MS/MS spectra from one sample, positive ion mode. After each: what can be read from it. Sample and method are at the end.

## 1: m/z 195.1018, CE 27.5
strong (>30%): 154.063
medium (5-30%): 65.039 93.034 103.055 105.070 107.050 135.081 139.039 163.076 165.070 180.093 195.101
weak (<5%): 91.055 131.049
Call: Ion C11H15O3+, likely [M+H]+ of C11H14O3; structure open.
Possible structures for C11H14O3 [M+H]+ (probability): Methoxyeugenol, C=CCc1cc(OC)c(O)c(OC)c1: 48% | not listed: 52%
Peaks: 65.039 C5H5+ (loss of C6H10O3) | 91.055 C7H7+ (loss of C4H8O3) | 93.034 C6H5O+ (loss of C5H10O2) | 103.055 C8H7+ (loss of C3H8O3) | 105.070 C8H9+ (loss of C3H6O3) | 107.050 C7H7O+ (loss of C4H8O2) | 131.049 C9H7O+ (loss of C2H8O2) | 135.081 C9H11O+ (loss of C2H4O2) | 139.039 C7H7O3+ (loss of C4H8) | 154.063 C8H10O3+• | 163.076 C10H11O2+ (loss of CH4O) | 195.101 precursor

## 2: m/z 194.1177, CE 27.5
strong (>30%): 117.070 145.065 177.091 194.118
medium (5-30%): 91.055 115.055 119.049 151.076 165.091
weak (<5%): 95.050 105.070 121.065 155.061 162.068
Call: Level 2: Salsoline | C11H15NO2 | [M+H]+ | COc1cc2c(cc1O)CCNC2C The spectrum does not separate it from 6,7-Dimethoxy-1,2,3,4-tetrahydroisoquinoline (COc1cc2c(cc1OC)CNCC2). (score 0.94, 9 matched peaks).
Peaks: 91.055 C7H7+ (loss of C4H9NO2) | 115.055 C9H7+ (loss of C2H9NO2) | 117.070 C9H9+ (loss of C2H7NO2) | 119.049 C8H7O+ (loss of C3H9NO) | 145.065 C10H9O+ (loss of CH7NO) | 151.076 C9H11O2+ (loss of C2H5N) | 165.091 C10H13O2+ (loss of CH3N) | 177.091 C11H13O2+ (loss of NH3) | 194.118 precursor

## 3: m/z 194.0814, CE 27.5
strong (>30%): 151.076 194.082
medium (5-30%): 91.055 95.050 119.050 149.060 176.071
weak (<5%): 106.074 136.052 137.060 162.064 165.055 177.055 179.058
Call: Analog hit: noroxyhydrastinine | O=C1NCCc2cc3c(cc21)OCO3 | [M+H]+ | delta +2.0157 | +H2. Ion C10H12NO3+, neutral C10H11NO3. Probably two more hydrogens (a reduced form); the site is not known. Treat the relationship as a lead only. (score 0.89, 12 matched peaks).
Peaks: 91.055 C7H7+ (loss of C3H5NO3) | 119.050 C8H7O+ (loss of C2H5NO2) | 137.060 C8H9O2+ (loss of C2H3NO) | 149.060 C9H9O2+ (loss of CH3NO) | 151.076 C9H11O2+ (loss of HNCO) | 165.055 C9H9O3+ (loss of CH3N) | 176.071 C10H10NO2+ (loss of H2O) | 177.055 C10H9O3+ (loss of NH3) | 194.082 precursor

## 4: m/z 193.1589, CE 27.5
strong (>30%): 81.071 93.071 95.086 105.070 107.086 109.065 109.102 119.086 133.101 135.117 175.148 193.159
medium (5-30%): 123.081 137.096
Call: Level 3: related to the [M+H-2H2O]+ ion of 12-Hydroxy lauric acid, O=C(O)CCCCCCCCCCCO, with +C (+12.0000 Da). Ion formula C13H21O+. The formula is firmer than the structure.
Peaks: 81.071 C6H9+ (loss of C7H12O) | 93.071 C7H9+ (loss of C6H12O) | 95.086 C7H11+ (loss of C6H10O) | 105.070 C8H9+ (loss of C5H12O) | 107.086 C8H11+ (loss of C5H10O) | 109.065 C7H9O+ (loss of C6H12) | 109.102 C8H13+ (loss of C5H8O) | 119.086 C9H11+ (loss of C4H10O) | 123.081 C8H11O+ (loss of C5H10) | 133.101 C10H13+ (loss of C3H8O) | 135.117 C10H15+ (loss of C3H6O) | 137.096 C9H13O+ (loss of C4H8) | 175.148 C13H19+ (loss of H2O) | 193.159 precursor

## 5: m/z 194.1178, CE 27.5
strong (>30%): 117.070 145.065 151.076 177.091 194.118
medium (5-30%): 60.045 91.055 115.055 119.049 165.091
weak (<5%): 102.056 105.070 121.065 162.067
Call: C11H15NO2, seen as [M+H]+. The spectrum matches Salsoline, C1Cc2cc(O)c(OC)cc2C(C)N1 (MSI level 2). Could also be 6,7-Dimethoxy-1,2,3,4-tetrahydroisoquinoline (COc1cc2c(cc1OC)CNCC2). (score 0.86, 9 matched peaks).
Peaks: 91.055 C7H7+ (loss of C4H9NO2) | 115.055 C9H7+ (loss of C2H9NO2) | 117.070 C9H9+ (loss of C2H7NO2) | 119.049 C8H7O+ (loss of C3H9NO) | 145.065 C10H9O+ (loss of CH7NO) | 151.076 C9H11O2+ (loss of C2H5N) | 165.091 C10H13O2+ (loss of CH3N) | 177.091 C11H13O2+ (loss of NH3) | 194.118 precursor

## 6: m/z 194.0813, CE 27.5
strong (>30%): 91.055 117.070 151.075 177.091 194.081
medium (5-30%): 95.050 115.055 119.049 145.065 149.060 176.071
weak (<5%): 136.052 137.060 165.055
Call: Ion C10H12NO3+, likely [M+H]+ of C10H11NO3; structure open.
Possible structures for C10H11NO3 [M+H]+ (probability): 3,4-Dihydro-7-hydroxy-6-methoxy-1(2H)-isoquinolinone, COc1cc2c(cc1O)C(=O)NCC2: 21% | COc1cc2c(cc1O)CCNC2=O: 11% | not listed: 68%
Peaks: 91.055 C7H7+ (loss of C3H5NO3) | 95.050 C6H7O+ (loss of C4H5NO2) | 115.055 C9H7+ (loss of CH5NO3) | 117.070 C9H9+ (loss of CH3NO3) | 119.049 C8H7O+ (loss of C2H5NO2) | 137.060 C8H9O2+ (loss of C2H3NO) | 149.060 C9H9O2+ (loss of CH3NO) | 151.075 C9H11O2+ (loss of HNCO) | 176.071 C10H10NO2+ (loss of H2O) | 194.081 precursor

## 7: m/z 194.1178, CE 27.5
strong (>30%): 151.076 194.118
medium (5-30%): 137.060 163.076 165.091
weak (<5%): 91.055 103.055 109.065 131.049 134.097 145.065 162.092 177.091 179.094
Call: Composition C11H16NO2+; not identified further.
Peaks: 91.055 C7H7+ (loss of C4H9NO2) | 103.055 C8H7+ (loss of C3H9NO2) | 109.065 C7H9O+ (loss of C4H7NO) | 131.049 C9H7O+ (loss of C2H9NO) | 134.097 C9H12N+ (loss of C2H4O2) | 137.060 C8H9O2+ (loss of C3H7N) | 145.065 C10H9O+ (loss of CH7NO) | 151.076 C9H11O2+ (loss of C2H5N) | 162.092 C10H12NO+ (loss of CH4O) | 163.076 C10H11O2+ (loss of CH5N) | 165.091 C10H13O2+ (loss of CH3N) | 177.091 C11H13O2+ (loss of NH3) | 194.118 precursor

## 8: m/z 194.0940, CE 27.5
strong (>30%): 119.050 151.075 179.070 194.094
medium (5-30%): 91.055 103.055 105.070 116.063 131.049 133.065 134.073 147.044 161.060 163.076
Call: Formula only (level 4): ion C11H14O3+; adduct uncertain.
Peaks: 91.055 C7H7+ (loss of C4H7O3) | 103.055 C8H7+ (loss of C3H7O3) | 105.070 C8H9+ (loss of C3H5O3) | 116.063 C9H8+• | 119.050 C8H7O+ (loss of C3H7O2) | 131.049 C9H7O+ (loss of C2H7O2) | 133.065 C9H9O+ (loss of C2H5O2) | 134.073 C9H10O+• | 147.044 C9H7O2+ (loss of C2H7O) | 151.075 C9H11O2+ (loss of C2H3O) | 161.060 C10H9O2+ (loss of CH5O) | 163.076 C10H11O2+ (loss of CH3O) | 179.070 C10H11O3+ (loss of CH3) | 194.094 precursor

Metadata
Species named by the depositors: Laurus nobilis
MS platform: Q Exactive
Dataset: Reference metabolome of Laurus nobilis, several tissues, redundant spectra removed
